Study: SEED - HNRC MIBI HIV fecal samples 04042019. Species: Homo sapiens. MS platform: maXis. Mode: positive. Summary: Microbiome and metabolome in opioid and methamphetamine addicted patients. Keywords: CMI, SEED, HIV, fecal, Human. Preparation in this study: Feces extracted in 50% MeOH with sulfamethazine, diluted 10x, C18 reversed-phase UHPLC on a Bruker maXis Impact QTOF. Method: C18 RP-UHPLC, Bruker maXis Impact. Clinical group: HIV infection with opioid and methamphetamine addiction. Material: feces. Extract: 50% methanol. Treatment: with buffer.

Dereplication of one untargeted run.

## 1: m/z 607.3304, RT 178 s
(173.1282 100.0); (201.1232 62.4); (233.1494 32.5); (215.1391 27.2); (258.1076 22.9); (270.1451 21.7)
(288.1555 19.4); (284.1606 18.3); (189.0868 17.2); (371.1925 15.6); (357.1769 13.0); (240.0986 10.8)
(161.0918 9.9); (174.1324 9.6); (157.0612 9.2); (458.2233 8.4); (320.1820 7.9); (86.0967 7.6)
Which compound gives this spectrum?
C25H47N6O11+; most likely C25H46N6O11 as [M+H]+. No structure assigned. Likely class: Carboxylic acids and derivatives.
Peaks: m/z 86.0967 C5H12N+; m/z 157.0612 C6H9N2O3+; m/z 161.0918 C6H13N2O3+; m/z 173.1282 C8H17N2O2+; m/z 189.0868 C7H13N2O4+; m/z 201.1232 C9H17N2O3+; m/z 215.1391 C10H19N2O3+; m/z 233.1494 C10H21N2O4+; m/z 240.0986 C12H16O5+•; m/z 258.1076 C10H16N3O5+; m/z 270.1451 C12H20N3O4+; m/z 284.1606 C13H22N3O4+; m/z 288.1555 C12H22N3O5+; m/z 320.1820 C13H26N3O6+; m/z 357.1769 C15H25N4O6+; m/z 371.1925 C16H27N4O6+; m/z 458.2233 C19H32N5O8+

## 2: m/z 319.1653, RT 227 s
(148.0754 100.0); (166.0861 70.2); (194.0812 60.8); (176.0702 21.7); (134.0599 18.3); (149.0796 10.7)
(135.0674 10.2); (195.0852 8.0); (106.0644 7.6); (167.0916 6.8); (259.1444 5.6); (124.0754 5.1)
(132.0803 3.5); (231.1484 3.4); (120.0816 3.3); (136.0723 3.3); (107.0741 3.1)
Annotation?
C17H23N2O4+; most likely C17H22N2O4 as [M+H]+. No structure assigned.
Peaks: m/z 106.0644 C7H8N+; m/z 124.0754 C7H10NO+; m/z 134.0599 C8H8NO+; m/z 135.0674 C8H9NO+•; m/z 148.0754 C9H10NO+; m/z 166.0861 C9H12NO2+; m/z 176.0702 C10H10NO2+; m/z 194.0812 C10H12NO3+; m/z 259.1444 C15H19N2O2+ (C2H4O2 lost)

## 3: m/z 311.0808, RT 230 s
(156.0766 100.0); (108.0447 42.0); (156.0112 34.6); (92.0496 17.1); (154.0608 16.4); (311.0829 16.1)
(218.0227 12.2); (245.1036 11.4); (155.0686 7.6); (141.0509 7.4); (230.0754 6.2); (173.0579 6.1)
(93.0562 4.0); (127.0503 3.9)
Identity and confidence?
C12H14N4O4S, seen as [M+H]+. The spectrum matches Sulfadimethoxine, COc1cc(NS(=O)(=O)c2ccc(N)cc2)nc(OC)n1 (MSI level 2). Alternative with the same formula: Sulfadoxine (COc1ncnc(NS(=O)(=O)c2ccc(N)cc2)c1OC).
Peaks: m/z 92.0496 C6H6N+; m/z 108.0447 C6H6NO+; m/z 127.0503 C5H7N2O2+; m/z 154.0608 C6H8N3O2+; m/z 156.0112 C6H6NO2S+; m/z 156.0766 C6H10N3O2+; m/z 218.0227 C6H8N3O4S+ (C6H7N lost); m/z 245.1036 C12H13N4O2+ (H2O2S lost); m/z 311.0829 C12H15N4O4S+ precursor

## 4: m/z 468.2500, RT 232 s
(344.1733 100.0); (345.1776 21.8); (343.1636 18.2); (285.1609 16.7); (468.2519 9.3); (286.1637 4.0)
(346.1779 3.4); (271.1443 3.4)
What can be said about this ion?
The ion is C26H34N3O5+. Possibly formed in the source.
Peaks: m/z 343.1636 C19H23N2O4+; m/z 344.1733 C19H24N2O4+•; m/z 468.2519 C26H34N3O5+ precursor

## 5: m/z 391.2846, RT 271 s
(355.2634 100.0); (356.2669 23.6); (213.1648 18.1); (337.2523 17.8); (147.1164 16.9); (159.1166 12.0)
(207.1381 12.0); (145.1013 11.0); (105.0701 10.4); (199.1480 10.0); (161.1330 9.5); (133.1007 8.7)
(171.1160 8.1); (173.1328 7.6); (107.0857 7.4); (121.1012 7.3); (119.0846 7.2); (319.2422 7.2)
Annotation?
cholic acid, C24H40O5, [M+H-H2O]+, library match (level 2). SMILES CC(CCC(=O)O)C1CCC2C3C(O)CC4CC(O)CCC4(C)C3CC(O)C12C. Compound class: Lipids and lipid-like molecules > Steroids and steroid derivatives.
Peaks: m/z 105.0701 C8H9+; m/z 107.0857 C8H11+; m/z 119.0846 C9H11+; m/z 121.1012 C9H13+; m/z 133.1007 C10H13+; m/z 145.1013 C11H13+; m/z 147.1164 C11H15+; m/z 159.1166 C12H15+; m/z 161.1330 C12H17+; m/z 171.1160 C13H15+; m/z 173.1328 C13H17+; m/z 199.1480 C15H19+; m/z 207.1381 C13H19O2+; m/z 319.2422 C24H31+ (H8O4 lost); m/z 337.2523 C24H33O+ (3 H2O lost); m/z 355.2634 C24H35O2+ (2 H2O lost)

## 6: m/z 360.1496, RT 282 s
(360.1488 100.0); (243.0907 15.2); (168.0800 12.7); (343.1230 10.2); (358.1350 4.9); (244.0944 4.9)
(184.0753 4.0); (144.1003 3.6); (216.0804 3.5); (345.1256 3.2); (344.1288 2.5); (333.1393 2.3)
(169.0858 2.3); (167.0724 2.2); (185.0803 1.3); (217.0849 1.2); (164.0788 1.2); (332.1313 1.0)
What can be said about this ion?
C25H18N3+; most likely C25H17N3 as [M+H]+. No structure assigned.
Possible structures for C25H17N3 [M+H]+ (probability): Turbomycin A, C1=Nc2ccccc2C1=C(c1c[nH]c2ccccc12)c1c[nH]c2ccccc12, p=44%; 2-[bis(1H-indol-2-yl)methylidene]indole, C1=c2ccccc2=NC1=C(c1cc2ccccc2[nH]1)c1cc2ccccc2[nH]1, p=4%; C1=C2NC(=c3ccc(cc3)=Nc3ccc2cc3)C=C1c1c[nH]c2ccccc12, p=4%; c1ccc2c(c1)NC1c3cc4[nH]c5ccccc5c4cc3-c3ccccc3N21, p=4%; other, p=44%
Peaks: m/z 167.0724 C12H9N+•; m/z 168.0800 C12H10N+; m/z 216.0804 C16H10N+; m/z 243.0907 C17H11N2+; m/z 333.1393 C24H17N2+ (HCN lost); m/z 343.1230 C25H15N2+ (NH3 lost); m/z 360.1488 C25H18N3+ precursor

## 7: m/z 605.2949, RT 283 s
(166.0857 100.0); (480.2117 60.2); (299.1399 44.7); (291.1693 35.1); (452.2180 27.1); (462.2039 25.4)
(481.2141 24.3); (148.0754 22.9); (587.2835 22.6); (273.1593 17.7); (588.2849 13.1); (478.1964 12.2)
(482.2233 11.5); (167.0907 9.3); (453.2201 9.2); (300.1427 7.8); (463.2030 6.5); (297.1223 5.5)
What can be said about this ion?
C33H41N4O7+; most likely C33H40N4O7 as [M+H]+. No structure assigned. Likely class: Tetrapyrroles and derivatives.
Peaks: m/z 148.0754 C9H10NO+; m/z 166.0857 C9H12NO2+; m/z 273.1593 C16H21N2O2+; m/z 291.1693 C16H23N2O3+; m/z 297.1223 C17H17N2O3+; m/z 299.1399 C17H19N2O3+; m/z 452.2180 C25H30N3O5+; m/z 463.2030 C30H27N2O3+; m/z 478.1964 C26H28N3O6+; m/z 480.2117 C26H30N3O6+; m/z 587.2835 C33H39N4O6+ (H2O lost)

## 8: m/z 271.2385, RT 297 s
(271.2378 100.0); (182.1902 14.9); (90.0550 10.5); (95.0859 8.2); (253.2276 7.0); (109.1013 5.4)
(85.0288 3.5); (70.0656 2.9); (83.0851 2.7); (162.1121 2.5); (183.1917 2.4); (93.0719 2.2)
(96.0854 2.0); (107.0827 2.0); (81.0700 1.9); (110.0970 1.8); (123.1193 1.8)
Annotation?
Best ion formula, uncertain: C15H31N2O2+.
Peaks: m/z 70.0656 C4H8N+; m/z 81.0700 C6H9+; m/z 83.0851 C6H11+; m/z 85.0288 C4H5O2+; m/z 90.0550 C3H8NO2+; m/z 95.0859 C7H11+; m/z 109.1013 C8H13+; m/z 110.0970 C7H12N+; m/z 182.1902 C12H24N+ (C3H7NO2 lost); m/z 253.2276 C15H29N2O+ (H2O lost); m/z 271.2378 C15H31N2O2+ precursor

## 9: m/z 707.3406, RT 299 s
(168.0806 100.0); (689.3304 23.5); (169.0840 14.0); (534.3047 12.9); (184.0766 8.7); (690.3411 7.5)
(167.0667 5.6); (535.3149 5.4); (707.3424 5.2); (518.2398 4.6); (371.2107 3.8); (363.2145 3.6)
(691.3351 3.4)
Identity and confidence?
C39H46F3N4O5+ fits the precursor and fragments; [M+H]+ of C39H45F3N4O5. Structure not assigned.
Peaks: m/z 168.0806 C12H10N+; m/z 184.0766 C9H11FNO2+; m/z 518.2398 C31H31F3N3O+; m/z 689.3304 C39H44F3N4O4+ (H2O lost); m/z 707.3424 C39H46F3N4O5+ precursor

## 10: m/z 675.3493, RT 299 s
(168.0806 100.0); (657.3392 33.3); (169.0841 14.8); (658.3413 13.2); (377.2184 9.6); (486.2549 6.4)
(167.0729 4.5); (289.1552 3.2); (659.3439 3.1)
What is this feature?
No confident match or formula.

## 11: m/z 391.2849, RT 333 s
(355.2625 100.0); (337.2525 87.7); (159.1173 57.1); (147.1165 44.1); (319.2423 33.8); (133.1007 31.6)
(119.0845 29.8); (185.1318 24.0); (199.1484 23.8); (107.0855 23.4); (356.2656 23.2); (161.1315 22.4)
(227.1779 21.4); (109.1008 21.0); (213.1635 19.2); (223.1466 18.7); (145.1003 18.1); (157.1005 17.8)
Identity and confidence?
The ion is C24H39O4+. Likely class: Steroids and steroid derivatives. Possibly formed in the source.
Peaks: m/z 107.0855 C8H11+; m/z 109.1008 C8H13+; m/z 119.0845 C9H11+; m/z 133.1007 C10H13+; m/z 145.1003 C11H13+; m/z 147.1165 C11H15+; m/z 157.1005 C12H13+; m/z 159.1173 C12H15+; m/z 161.1315 C12H17+; m/z 185.1318 C14H17+; m/z 199.1484 C15H19+; m/z 213.1635 C16H21+; m/z 319.2423 C24H31+ (H8O4 lost); m/z 337.2525 C24H33O+ (3 H2O lost); m/z 355.2625 C24H35O2+ (2 H2O lost)

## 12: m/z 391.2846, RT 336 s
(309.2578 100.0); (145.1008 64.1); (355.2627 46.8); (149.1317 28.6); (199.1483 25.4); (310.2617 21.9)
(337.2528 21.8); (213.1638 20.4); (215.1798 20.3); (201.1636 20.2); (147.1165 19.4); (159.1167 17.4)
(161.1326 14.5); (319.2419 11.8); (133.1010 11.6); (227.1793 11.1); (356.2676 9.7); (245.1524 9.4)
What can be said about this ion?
Putatively 12-Ketolithocholic acid (C24H38O4, [M+H]+): CC(CCC(=O)O)C1CCC2C3CCC4CC(O)CCC4(C)C3CC(=O)C12C. Class: Steroids and steroid derivatives.
Peaks: m/z 133.1010 C10H13+; m/z 145.1008 C11H13+; m/z 147.1165 C11H15+; m/z 149.1317 C11H17+; m/z 159.1167 C12H15+; m/z 161.1326 C12H17+; m/z 199.1483 C15H19+; m/z 201.1636 C15H21+; m/z 213.1638 C16H21+; m/z 215.1798 C16H23+; m/z 227.1793 C17H23+; m/z 245.1524 C16H21O2+; m/z 309.2578 C23H33+ (CH6O4 lost); m/z 319.2419 C24H31+ (H8O4 lost); m/z 337.2528 C24H33O+ (3 H2O lost); m/z 355.2627 C24H35O2+ (2 H2O lost)
